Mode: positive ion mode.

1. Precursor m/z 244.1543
{"m_z": [57.070, 71.049, 74.097, 81.070, 83.085, 85.065, 90.977, 95.049, 95.086, 97.101, 107.085, 109.065, 109.101, 113.060, 121.101, 143.107, 225.996, 226.180], "abundance": [61, 54, 43, 64, 45, 39, 44, 40, 100, 42, 55, 51, 52, 71, 39, 41, 79, 87], "assignment": ["C4H9+ (C8H13NO4 lost)", "C4H7O+ (C8H15NO3 lost)", "", "C6H9+ (C6H13NO4 lost)", "C6H11+ (C6H11NO4 lost)", "C5H9O+ (C7H13NO3 lost)", "", "C6H7O+ (C6H15NO3 lost)", "C7H11+ (C5H11NO4 lost)", "C7H13+ (C5H9NO4 lost)", "C8H11+ (C4H11NO4 lost)", "C7H9O+ (C5H13NO3 lost)", "C8H13+ (C4H9NO4 lost)", "C6H9O2+ (C6H13NO2 lost)", "", "C8H15O2+ (C4H7NO2 lost)", "", ""]}
Composition C12H22NO4+; not identified further. Retention 123 s.

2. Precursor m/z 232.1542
{"m_z": [56.965, 57.070, 69.070, 81.070, 83.085, 86.060, 95.085, 99.044, 102.055, 105.034, 119.085, 132.065, 174.128, 186.149, 204.081, 208.955, 222.091, 226.965], "abundance": [12, 26, 19, 20, 12, 58, 24, 12, 40, 100, 21, 72, 54, 35, 80, 79, 12, 26], "assignment": ["", "C4H9+ (C7H13NO4 lost)", "C5H9+ (C6H13NO4 lost)", "C6H9+ (C5H13NO4 lost)", "C6H11+ (C5H11NO4 lost)", "", "C7H11+ (C4H11NO4 lost)", "C5H7O2+ (C6H15NO2 lost)", "", "C7H5O+ (C4H17NO3 lost)", "C9H11+ (C2H11NO4 lost)", "", "", "C10H20NO2+ (CH2O2 lost)", "", "", "", ""]}
Composition C11H22NO4+; not identified further. Retention 123 s.

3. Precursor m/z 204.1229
{"m_z": [60.045, 81.070, 95.085, 123.080, 125.096, 128.951, 139.982, 141.091, 146.961, 149.023, 151.075, 163.002, 163.940, 169.086, 176.972, 181.950, 181.993, 187.096], "abundance": [9, 13, 13, 81, 9, 10, 39, 22, 14, 30, 81, 10, 12, 72, 11, 11, 8, 100], "assignment": ["", "C6H9+ (C3H9NO4 lost)", "C7H11+ (C2H7NO4 lost)", "C8H11O+ (CH7NO3 lost)", "C8H13O+ (CH5NO3 lost)", "", "", "C8H13O2+ (CH5NO2 lost)", "", "", "C9H11O2+ (2 H2O + NH3 lost)", "", "", "C9H13O3+ (H2O + NH3 lost)", "", "", "", "C9H15O4+ (NH3 lost)"]}
Ion C9H18NO4+, likely [M+NH4]+ of C9H14O4; structure open. Retention 125 s.

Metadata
Mass spectrometer: Q Exactive
Run type: blank
Method: C18 positive ESI Q Exactive Plus
Data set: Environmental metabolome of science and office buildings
